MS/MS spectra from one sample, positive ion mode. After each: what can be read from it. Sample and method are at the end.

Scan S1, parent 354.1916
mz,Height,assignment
86.097,999,C5H12N+
91.055,162,C7H7+
103.076,221,C5H11O2+
107.050,150,C7H7O+
117.071,235,C9H9+
135.081,330,C9H11O+
159.081,154,C11H11O+
163.076,234,C10H11O2+
181.086,213,C10H13O3+
205.087,776,C12H13O3+
290.176,408,C17H24NO3+
294.112,154,C15H18O6+•
308.187,706,C17H26NO4+
336.182,384,C18H26NO5+
Call: Ion C18H28NO6+, likely [M+H]+ of C18H27NO6; structure open. Class: Carboxylic acids and derivatives. Retention time: 11.9 min.
Ranked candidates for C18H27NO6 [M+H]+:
CCC(C)C(NC(=O)CC1CCC(=O)C1CC=CCC(=O)O)C(=O)O 0.47
something else 0.53

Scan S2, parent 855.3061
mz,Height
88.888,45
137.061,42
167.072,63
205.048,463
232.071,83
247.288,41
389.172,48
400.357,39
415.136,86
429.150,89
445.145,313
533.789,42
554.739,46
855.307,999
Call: Unknown. Retention time: 11.9 min.

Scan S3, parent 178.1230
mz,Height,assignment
91.055,41,C7H7+
105.071,999,C8H9+
106.074,125,
122.097,384,C8H12N+
123.100,50,
178.123,86,C11H16NO+ precursor
Call: Ion C11H16NO+, likely [M+H]+ of C11H15NO; structure open. Class: Benzene and substituted derivatives. Retention time: 11.9 min.
Ranked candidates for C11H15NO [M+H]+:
N-Phenethylpropionamide, CCC(=O)NCCc1ccccc1 0.38
something else 0.62

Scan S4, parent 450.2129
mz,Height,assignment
70.066,64,
93.034,105,C6H5O+
106.042,105,C7H6O+•
121.065,177,C8H9O+
125.060,66,C7H9O2+
149.060,345,C9H9O2+
151.040,84,C8H7O3+
153.091,98,C9H13O2+
177.055,211,C10H9O3+
181.086,163,C10H13O3+
209.081,999,C11H13O4+
210.085,136,
373.129,59,C20H21O7+
405.155,90,
Call: Ion C23H32NO8+, likely [M+NH4]+ of C23H28O8; structure open. Retention time: 11.9 min.

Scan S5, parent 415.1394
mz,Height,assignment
79.055,148,C6H7+
107.050,479,C7H7O+
125.060,89,C7H9O2+
145.065,126,C10H9O+
167.071,999,C9H11O3+
168.074,108,
181.050,697,C9H9O4+
182.054,86,
201.055,185,C12H9O3+
205.087,127,C12H13O3+
233.082,217,C13H13O4+
387.145,608,C21H23O7+
388.148,192,
415.139,520,C22H23O8+ precursor
Call: The ion is C22H23O8+. Retention time: 12.0 min.

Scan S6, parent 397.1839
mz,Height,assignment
60.045,489,
95.086,263,C7H11+
106.050,590,
107.086,296,C8H11+
109.102,162,C8H13+
137.060,488,C8H9O2+
203.054,156,C6H12NaO6+
245.064,440,C8H14NaO7+
249.146,153,
293.137,999,C14H22NaO5+
294.140,294,
353.156,332,
362.235,280,
380.245,555,
Call: Ion C18H30NaO8+, likely [M+Na]+ of C18H30O8; structure open. Retention time: 12.0 min.

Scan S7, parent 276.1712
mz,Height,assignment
81.071,76,C6H9+
91.055,131,C7H7+
93.071,137,C7H9+
94.066,126,C6H8N+
95.061,689,C5H7N2+
95.086,83,C7H11+
105.070,84,C8H9+
121.065,93,C8H9O+
138.128,173,C9H16N+
150.128,137,C10H16N+
161.060,136,C8H7N3O+•
232.182,999,C14H22N3+
233.186,179,
276.169,172,C15H22N3O2+ precursor
Call: The ion is C15H22N3O2+. Retention time: 12.0 min.
Ranked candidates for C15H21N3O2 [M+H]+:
CCCCCc1cccn1C(Cc1cnc[nH]1)C(=O)O (in silico) 0.12
something else 0.88

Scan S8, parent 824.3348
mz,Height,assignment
121.065,88,C8H9O+
131.050,80,C9H7O+
149.060,196,C9H9O2+
163.076,80,C10H11O2+
167.071,251,C9H11O3+
177.055,143,C10H9O3+
181.050,332,C9H9O4+
181.087,113,C10H13O3+
191.071,451,C11H11O3+
209.081,999,C11H13O4+
210.085,115,
263.093,80,C14H15O5+
417.156,269,C22H25O8+
418.160,71,
Call: Ion C39H54NO18+, likely [M+NH4]+ of C39H50O18; structure open. Class: Lignan glycosides. Retention time: 12.0 min.
Ranked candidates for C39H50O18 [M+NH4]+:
COc1cc(C2OCC3C(c4cc(OC)c(OC(CO)C(O)c5cc(OC)c(OC6OC(CO)C(O)C(O)C6O)c(OC)c5)c(OC)c4)OCC23)cc(OC)c1O 0.09
COc1cc(C(O)C(CO)Oc2c(OC)cc(C3OCC4C(c5cc(OC)c(OC6OC(CO)C(O)C(O)C6O)c(OC)c5)OCC34)cc2OC)cc(OC)c1O 0.07
something else 0.84

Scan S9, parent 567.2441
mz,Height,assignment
81.034,227,C5H5O+
107.050,296,C7H7O+
137.060,190,C8H9O2+
167.071,999,C9H11O3+
173.060,262,C11H9O2+
190.063,202,C11H10O3+•
205.086,328,C12H13O3+
217.087,295,C13H13O3+
247.098,262,C14H15O4+
315.087,189,
330.112,209,C18H18O6+•
475.198,351,C25H31O9+
549.235,516,C28H37O11+
550.235,178,
Call: Ion C28H39O12+, likely [M+H]+ of C28H38O12; structure open. Class: Furanoid lignans. Retention time: 12.0 min.
Ranked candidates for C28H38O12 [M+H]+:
COc1cc(C2OCC3C(c4cc(OC)c(OC(CO)CO)c(OC)c4)OCC23)cc(OC)c1OC(CO)CO (in silico) 0.12
something else 0.88

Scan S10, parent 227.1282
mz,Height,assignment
67.055,236,C5H7+
83.050,457,C5H7O+
93.071,287,C7H9+
100.113,307,
111.045,999,C6H7O2+
111.081,273,C7H11O+
121.065,277,C8H9O+
135.117,266,C10H15+
145.102,181,C11H13+
153.128,600,C10H17O+
163.112,448,C11H15O+
181.123,566,C11H17O2+
191.107,311,C12H15O2+
227.127,277,C12H19O4+ precursor
Call: The ion is C12H19O4+. Possibly formed in the source. Retention time: 12.0 min.

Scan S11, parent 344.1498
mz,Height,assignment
117.034,94,C8H5O+
145.029,443,C9H5O2+
146.032,46,
151.076,73,C9H11O2+
177.055,999,C10H9O3+
178.059,121,
344.150,124,C19H22NO5+ precursor
Call: Putatively n-feruloyl-3-methoxytyramine (C19H21NO5, [M+H]+): COc1cc(C=CC(O)=NCCc2ccc(O)c(OC)c2)ccc1O. Belongs to Phenylpropanoids and polyketides > Cinnamic acids and derivatives. Retention time: 12.0 min.

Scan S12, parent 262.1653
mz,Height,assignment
67.055,102,C5H7+
83.050,107,C5H7O+
93.071,87,C7H9+
109.102,95,C8H13+
111.045,360,C6H7O2+
111.081,95,C7H11O+
135.117,86,C10H15+
153.128,121,C10H17O+
163.112,240,C11H15O+
181.123,328,C11H17O2+
191.107,423,C12H15O2+
209.118,142,C12H17O3+
227.128,999,C12H19O4+
228.133,186,
Call: Ion C12H24NO5+, likely [M+NH4]+ of C12H20O5; structure open. Retention time: 12.0 min.
Ranked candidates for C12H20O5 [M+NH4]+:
4-Oxododecanedioic acid, O=C(O)CCCCCCCC(=O)CCC(=O)O 0.30
6-Oxododecanedioic acid, O=C(O)CCCCCC(=O)CCCCC(=O)O 0.04
something else 0.66

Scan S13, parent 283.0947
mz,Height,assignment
91.055,41,C7H7+
93.071,58,C7H9+
119.050,114,C8H7O+
121.065,484,C8H9O+
147.044,999,C9H7O2+
Call: Ion C12H20KO5+, likely [M+K]+ of C12H20O5; structure open. Another ion of the same compound would help confirm this. Retention time: 12.1 min.

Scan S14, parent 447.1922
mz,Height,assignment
107.050,218,C7H7O+
130.066,194,C9H8N+
137.060,999,C8H9O2+
138.064,76,
146.060,102,C9H8NO+
188.071,375,C11H10NO2+
205.098,69,C11H13N2O2+
209.118,131,C12H17O3+
294.113,207,C18H16NO3+
311.140,101,C18H19N2O3+
324.124,104,C19H18NO4+
341.151,184,C19H21N2O4+
430.166,106,
447.198,62,C26H27N2O5+ precursor
Call: Ion C26H27N2O5+, likely [M+H]+ of C26H26N2O5; structure open. Retention time: 12.1 min.

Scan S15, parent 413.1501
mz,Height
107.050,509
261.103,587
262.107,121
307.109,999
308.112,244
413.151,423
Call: Unassigned. Retention time: 12.1 min.

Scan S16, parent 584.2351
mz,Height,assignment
85.029,306,C4H5O2+
97.029,82,C5H5O2+
127.039,83,C6H7O3+
137.060,105,C8H9O2+
145.050,80,C6H9O4+
197.097,43,C14H13O+
211.076,43,C14H11O2+
225.092,112,C15H13O2+
243.102,999,C15H15O3+
244.105,120,
267.102,81,C17H15O3+
283.191,125,C16H27O4+
309.112,41,
405.226,73,
Call: Ion C27H38NO13+, likely [M+NH4]+ of C27H34O13; structure open. Retention time: 12.1 min.

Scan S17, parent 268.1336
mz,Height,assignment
93.071,65,C7H9+
103.055,147,C8H7+
121.065,500,C8H9O+
122.069,51,
131.050,999,C9H7O+
132.053,104,
180.079,47,
268.134,206,C17H18NO2+ precursor
Call: The ion is C17H18NO2+. Retention time: 12.1 min.

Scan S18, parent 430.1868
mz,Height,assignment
85.029,83,C4H5O2+
103.055,86,C8H7+
121.065,339,C8H9O+
131.050,999,C9H7O+
132.053,110,
268.134,786,C17H18NO2+
269.137,150,
Call: Ion C23H28NO7+, likely [M+H]+ of C23H27NO7; structure open. Class: Organooxygen compounds. Retention time: 12.1 min.
Ranked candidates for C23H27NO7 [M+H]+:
O=C(C=Cc1ccccc1)NCCc1ccc(OC2OC(CO)C(O)C(O)C2O)cc1 (in silico) 0.19
something else 0.81

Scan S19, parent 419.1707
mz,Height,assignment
123.045,118,C7H7O2+
155.071,176,C8H11O3+
159.081,142,C11H11O+
161.060,158,C10H9O2+
167.071,365,C9H11O3+
181.050,999,C9H9O4+
182.053,111,
187.076,168,C12H11O2+
193.087,94,C11H13O3+
219.102,199,C13H15O3+
265.108,112,C14H17O5+
401.161,359,C22H25O7+
402.164,120,
419.171,340,C22H27O8+ precursor
Call: Ion C22H27O8+, likely [M+H]+ of C22H26O8; structure open. Retention time: 12.1 min.
Ranked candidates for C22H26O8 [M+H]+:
syringaresinol, COc1cc(C2OCC3C(c4cc(OC)c(O)c(OC)c4)OCC23)cc(OC)c1O 0.11
COc1cc(C(=O)C2COC(c3cc(OC)c(O)c(OC)c3)C2C)cc(OC)c1O (in silico) 0.05
something else 0.84

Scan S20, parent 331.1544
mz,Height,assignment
91.055,238,C7H7+
98.985,504,
107.050,366,C7H7O+
137.060,676,C8H9O2+
151.076,999,C9H11O2+
171.092,192,
189.092,269,C12H13O2+
227.107,207,C15H15O2+
255.102,201,
257.108,208,
287.129,614,C17H19O4+
299.092,253,
313.144,314,C19H21O4+
331.155,211,C19H23O5+ precursor
Call: The ion is C19H23O5+. Retention time: 12.1 min.

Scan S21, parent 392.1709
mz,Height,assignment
131.050,123,C9H7O+
137.060,999,C8H9O2+
151.039,141,C8H7O3+
163.076,204,C10H11O2+
183.045,121,C12H7O2+
200.047,122,C12H8O3+•
207.066,145,C11H11O4+
215.071,604,C13H11O3+
216.074,111,
233.081,625,C13H13O4+
234.085,131,
321.113,188,
339.124,714,C20H19O5+
340.127,228,
Call: Ion C20H26NO7+, likely [M+NH4]+ of C20H22O7; structure open. Retention time: 12.1 min.
Ranked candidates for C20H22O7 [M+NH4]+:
Hydroxymatairesinol, COc1cc(CC2C(=O)OCC2C(O)c2ccc(O)c(OC)c2)ccc1O 0.12
COc1cc(CC2COC(=O)C2C(O)c2ccc(O)c(OC)c2)ccc1O 0.05
something else 0.83

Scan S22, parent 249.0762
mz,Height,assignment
69.034,999,C4H5O+
85.029,637,C4H5O2+
107.086,575,
117.071,657,C9H9+
129.070,586,C10H9+
131.086,489,C10H11+
145.065,899,C10H9O+
159.080,690,C11H11O+
161.097,480,C11H13O+
187.076,946,C12H11O2+
189.055,447,C11H9O3+
189.091,543,
214.098,429,
217.050,694,C12H9O4+
Call: The ion is C13H13O5+. Retention time: 12.1 min.

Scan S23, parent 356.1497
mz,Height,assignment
73.029,77,C3H5O2+
131.050,106,C9H7O+
137.060,999,C8H9O2+
151.039,263,C8H7O3+
155.049,72,C11H7O+
163.076,104,C10H11O2+
187.076,99,C12H11O2+
189.055,74,C11H9O3+
207.066,172,C11H11O4+
215.071,222,C13H11O3+
261.092,80,C18H13O2+
289.087,142,C19H13O3+
321.113,511,C20H17O4+
339.124,465,C20H19O5+
Call: Tentative composition C20H22NO5+. Retention time: 12.1 min.

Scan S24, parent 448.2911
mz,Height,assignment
56.050,151,C3H6N+
74.061,670,C3H8NO+
81.071,135,C6H9+
95.050,108,C6H7O+
102.056,522,C4H8NO2+
120.066,999,C4H10NO3+
125.097,337,C8H13O+
275.201,166,
376.249,125,
394.260,548,C22H36NO5+
395.263,183,
412.271,524,C22H38NO6+
413.274,196,
430.281,249,C22H40NO7+
Call: Tentative composition C22H42NO8+. Retention time: 12.2 min.

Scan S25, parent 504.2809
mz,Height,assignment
95.086,86,C7H11+
107.086,53,C8H11+
109.102,254,C8H13+
119.086,103,C9H11+
133.102,73,C10H13+
135.117,285,C10H15+
137.096,53,C9H13O+
175.149,121,C13H19+
193.160,136,C13H21O+
211.170,999,C13H23O2+
212.173,133,
459.224,96,C22H35O10+
Call: Ion C24H42NO10+, likely [M+NH4]+ of C24H38O10; structure open. Class: Fatty Acyls. Retention time: 12.2 min.

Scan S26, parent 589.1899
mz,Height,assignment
62.032,14,
107.050,31,C7H7O+
137.060,86,C8H9O2+
185.042,33,C6H10NaO5+
265.084,26,
296.110,18,
347.096,90,C12H20NaO10+
348.101,18,
427.139,83,C21H24NaO8+
589.191,999,C27H34NaO13+ precursor
Call: Ion C27H34NaO13+, likely [M+Na]+ of C27H34O13; structure open. Retention time: 12.2 min.

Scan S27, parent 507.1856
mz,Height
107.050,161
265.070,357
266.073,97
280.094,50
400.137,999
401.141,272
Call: Unassigned. Retention time: 12.2 min.

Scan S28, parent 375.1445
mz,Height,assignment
74.061,306,
90.056,85,
91.055,160,C7H7+
95.086,78,C7H11+
107.050,215,C7H7O+
131.049,92,C9H7O+
137.060,999,C8H9O2+
163.076,210,C10H11O2+
167.071,220,C9H11O3+
215.071,237,C13H11O3+
233.082,210,C13H13O4+
305.177,81,
339.123,322,
375.143,149,C20H23O7+ precursor
Call: Ion C20H23O7+, likely [M+H]+ of C20H22O7; structure open. Retention time: 12.2 min.

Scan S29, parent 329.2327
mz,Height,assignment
67.055,637,C5H7+
79.055,520,C6H7+
81.071,954,C6H9+
85.066,494,C5H9O+
91.055,479,C7H7+
93.071,987,C7H9+
95.086,832,C7H11+
98.985,776,
107.086,916,C8H11+
109.102,431,C8H13+
121.102,513,C9H13+
275.201,951,C18H27O2+
293.212,999,C18H29O3+
311.223,757,C18H31O4+
Call: The ion is C18H33O5+. Retention time: 12.2 min.

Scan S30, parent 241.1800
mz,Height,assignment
55.055,322,C4H7+
67.055,363,C5H7+
79.055,287,C6H7+
81.071,491,C6H9+
93.071,665,C7H9+
95.086,611,C7H11+
107.086,444,C8H11+
109.102,345,C8H13+
121.102,999,C9H13+
135.117,307,C10H15+
177.164,796,C13H21+
187.149,290,C14H19+
205.160,447,C14H21O+
223.170,333,C14H23O2+
Call: The ion is C14H25O3+. Retention time: 12.2 min.

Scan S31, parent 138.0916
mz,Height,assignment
67.055,158,C5H7+
79.055,98,C6H7+
82.066,181,C5H8N+
83.050,172,C5H7O+
93.071,203,C7H9+
95.050,150,C6H7O+
96.082,926,C6H10N+
97.066,171,C6H9O+
97.085,98,
110.061,196,C6H8NO+
121.040,534,
121.077,430,
121.102,152,
138.092,999,C8H12NO+ precursor
Call: The ion is C8H12NO+. Retention time: 12.2 min.

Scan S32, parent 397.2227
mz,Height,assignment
60.045,54,
81.070,51,C6H9+
85.029,137,C4H5O2+
106.050,59,
107.086,59,C8H11+
119.086,50,C9H11+
133.102,51,C10H13+
147.081,78,C10H11O+
161.097,56,C11H13O+
217.160,84,C15H21O+
235.170,999,C15H23O2+
236.173,219,
380.243,88,
397.224,74,C21H33O7+ precursor
Call: Ion C21H33O7+, likely [M+H]+ of C21H32O7; structure open. Class: Prenol lipids. Retention time: 12.2 min.

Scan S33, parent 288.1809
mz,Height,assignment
55.055,85,C4H7+
72.082,999,C4H10N+
81.071,48,C6H9+
83.086,63,
95.086,53,C7H11+
97.102,126,C7H13+
118.087,215,C5H12NO2+
125.097,84,C8H13O+
224.165,308,C13H22NO2+
225.168,59,
242.176,315,C13H24NO3+
243.179,93,
270.171,185,C14H24NO4+
271.174,74,
Call: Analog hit: 3-hydroxynonanoyl valine | CCCCCCC(O)CC(=O)NC(C(=O)O)C(C)C | [M+H]+ | delta +13.9793 | +O -H2. 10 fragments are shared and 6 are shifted. That gives C14H25NO5 ([M+H]+). The formula is firmer than the structure. Retention time: 12.2 min.

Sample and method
Sample origin: Cyrtopodium glutiniferum
Instrument: Q Exactive Plus
Preparation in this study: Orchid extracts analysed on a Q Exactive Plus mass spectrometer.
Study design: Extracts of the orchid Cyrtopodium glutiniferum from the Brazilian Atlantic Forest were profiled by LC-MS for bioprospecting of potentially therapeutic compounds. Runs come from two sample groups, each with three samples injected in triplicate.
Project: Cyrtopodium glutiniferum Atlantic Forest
